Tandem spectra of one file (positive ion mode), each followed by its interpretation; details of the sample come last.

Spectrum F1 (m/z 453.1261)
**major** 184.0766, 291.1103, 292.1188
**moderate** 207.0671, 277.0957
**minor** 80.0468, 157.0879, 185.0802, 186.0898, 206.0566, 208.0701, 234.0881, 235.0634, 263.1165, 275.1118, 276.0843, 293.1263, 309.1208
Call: Not annotated. It comes off at 6.8 min.

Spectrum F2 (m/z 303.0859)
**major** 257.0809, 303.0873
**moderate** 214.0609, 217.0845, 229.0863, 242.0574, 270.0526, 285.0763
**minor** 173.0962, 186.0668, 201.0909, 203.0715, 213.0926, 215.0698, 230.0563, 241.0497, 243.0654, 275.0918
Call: Likely formula C16H14O6 ([M+H]+, ion C16H15O6+). Confidence 0.96. It comes off at 6.9 min.
Peak assignments: 173.0962 C12H13O+ (loss of C4H2O5); 201.0909 C13H13O2+ (loss of C3H2O4); 214.0609 C13H10O3+•; 215.0698 C13H11O3+ (loss of C3H4O3); 217.0845 C13H13O3+ (loss of C3H2O3); 229.0863 C14H13O3+ (loss of C2H2O3); 241.0497 C14H9O4+ (loss of C2H6O2); 242.0574 C14H10O4+•; 243.0654 C14H11O4+ (loss of C2H4O2); 257.0809 C15H13O4+ (loss of CH2O2); 270.0526 C15H10O5+•; 275.0918 C15H15O5+ (loss of CO); 285.0763 C16H13O5+ (loss of H2O); 303.0873 precursor

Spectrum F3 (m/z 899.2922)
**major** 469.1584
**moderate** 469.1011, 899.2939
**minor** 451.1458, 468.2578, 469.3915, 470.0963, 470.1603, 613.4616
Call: Not annotated. It comes off at 6.9 min.

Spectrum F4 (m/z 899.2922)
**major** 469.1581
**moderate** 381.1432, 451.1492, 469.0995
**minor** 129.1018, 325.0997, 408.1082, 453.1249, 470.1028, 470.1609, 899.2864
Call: No annotation. It comes off at 6.9 min.

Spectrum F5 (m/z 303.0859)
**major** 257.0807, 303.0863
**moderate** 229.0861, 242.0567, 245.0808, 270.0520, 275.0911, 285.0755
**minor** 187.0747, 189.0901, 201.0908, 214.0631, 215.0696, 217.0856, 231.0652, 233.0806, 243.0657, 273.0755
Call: Likely formula C16H14O6 ([M+H]+, ion C16H15O6+). Confidence 0.97. It comes off at 6.9 min.
Peak assignments: 187.0747 C12H11O2+ (loss of C4H4O4); 189.0901 C12H13O2+ (loss of C4H2O4); 201.0908 C13H13O2+ (loss of C3H2O4); 215.0696 C13H11O3+ (loss of C3H4O3); 217.0856 C13H13O3+ (loss of C3H2O3); 229.0861 C14H13O3+ (loss of C2H2O3); 231.0652 C13H11O4+ (loss of C3H4O2); 233.0806 C13H13O4+ (loss of C3H2O2); 242.0567 C14H10O4+•; 243.0657 C14H11O4+ (loss of C2H4O2); 245.0808 C14H13O4+ (loss of C2H2O2); 257.0807 C15H13O4+ (loss of CH2O2); 270.0520 C15H10O5+•; 273.0755 C15H13O5+ (loss of CH2O); 275.0911 C15H15O5+ (loss of CO); 285.0755 C16H13O5+ (loss of H2O); 303.0863 precursor

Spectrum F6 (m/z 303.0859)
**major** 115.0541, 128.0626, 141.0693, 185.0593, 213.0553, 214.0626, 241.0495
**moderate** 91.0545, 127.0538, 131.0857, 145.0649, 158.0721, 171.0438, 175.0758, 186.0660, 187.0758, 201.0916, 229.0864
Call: Likely formula C16H14O6 ([M+H]+, ion C16H15O6+). Confidence 0.95. It comes off at 6.9 min.
Peak assignments: 91.0545 C7H7+; 115.0541 C9H7+ (loss of C7H8O6); 127.0538 C10H7+ (loss of C6H8O6); 128.0626 C10H8+•; 131.0857 C10H11+ (loss of C6H4O6); 141.0693 C11H9+ (loss of C5H6O6); 145.0649 C10H9O+ (loss of C6H6O5); 158.0721 C11H10O+•; 171.0438 C11H7O2+ (loss of C5H8O4); 175.0758 C11H11O2+ (loss of C5H4O4); 185.0593 C12H9O2+ (loss of C4H6O4); 187.0758 C12H11O2+ (loss of C4H4O4); 214.0626 C13H10O3+•; 229.0864 C14H13O3+ (loss of C2H2O3); 241.0495 C14H9O4+ (loss of C2H6O2)
Chance of each structure for C16H14O6 [M+H]+: Parasiticol, COc1cc2c(c3oc(=O)cc(CCO)c13)C1C=COC1O2 (0.18); none of these (0.82)

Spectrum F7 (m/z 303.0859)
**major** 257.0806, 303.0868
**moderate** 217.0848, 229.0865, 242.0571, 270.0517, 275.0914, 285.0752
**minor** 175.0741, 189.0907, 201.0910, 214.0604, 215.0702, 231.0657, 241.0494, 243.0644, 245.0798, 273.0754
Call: Likely formula C16H14O6 ([M+H]+, ion C16H15O6+). Confidence 0.97. It comes off at 6.9 min.
Peak assignments: 175.0741 C11H11O2+ (loss of C5H4O4); 189.0907 C12H13O2+ (loss of C4H2O4); 201.0910 C13H13O2+ (loss of C3H2O4); 215.0702 C13H11O3+ (loss of C3H4O3); 217.0848 C13H13O3+ (loss of C3H2O3); 231.0657 C13H11O4+ (loss of C3H4O2); 241.0494 C14H9O4+ (loss of C2H6O2); 242.0571 C14H10O4+•; 243.0644 C14H11O4+ (loss of C2H4O2); 245.0798 C14H13O4+ (loss of C2H2O2); 257.0806 C15H13O4+ (loss of CH2O2); 270.0517 C15H10O5+•; 273.0754 C15H13O5+ (loss of CH2O); 275.0914 C15H15O5+ (loss of CO); 285.0752 C16H13O5+ (loss of H2O); 303.0868 precursor

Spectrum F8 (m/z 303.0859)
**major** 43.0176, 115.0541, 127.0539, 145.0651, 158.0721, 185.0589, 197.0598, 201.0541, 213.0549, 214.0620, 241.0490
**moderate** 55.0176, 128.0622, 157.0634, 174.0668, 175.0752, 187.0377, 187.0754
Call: Likely formula C16H14O6 ([M+H]+, ion C16H15O6+). Confidence 0.95. It comes off at 6.9 min.
Peak assignments: 43.0176 C2H3O+; 55.0176 C3H3O+; 115.0541 C9H7+ (loss of C7H8O6); 127.0539 C10H7+ (loss of C6H8O6); 128.0622 C10H8+•; 145.0651 C10H9O+ (loss of C6H6O5); 158.0721 C11H10O+•; 174.0668 C11H10O2+•; 175.0752 C11H11O2+ (loss of C5H4O4); 185.0589 C12H9O2+ (loss of C4H6O4); 187.0377 C11H7O3+ (loss of C5H8O3); 187.0754 C12H11O2+ (loss of C4H4O4); 197.0598 C13H9O2+ (loss of C3H6O4); 201.0541 C12H9O3+ (loss of C4H6O3); 213.0549 C13H9O3+ (loss of C3H6O3); 214.0620 C13H10O3+•; 241.0490 C14H9O4+ (loss of C2H6O2)
Chance of each structure for C16H14O6 [M+H]+: Parasiticol, COc1cc2c(c3oc(=O)cc(CCO)c13)C1C=COC1O2 (0.18); none of these (0.82)

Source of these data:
Organism: Aspergillus section Flavi
Instrument: Agilent Quadrupole Time-of-Flight LC/MS
Preparation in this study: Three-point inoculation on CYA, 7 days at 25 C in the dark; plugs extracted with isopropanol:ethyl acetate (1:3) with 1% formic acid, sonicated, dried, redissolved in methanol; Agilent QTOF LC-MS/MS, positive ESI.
Time: 7 days
Material: agar culture plugs
Medium: Czapek yeast agar (CYA)
Extract: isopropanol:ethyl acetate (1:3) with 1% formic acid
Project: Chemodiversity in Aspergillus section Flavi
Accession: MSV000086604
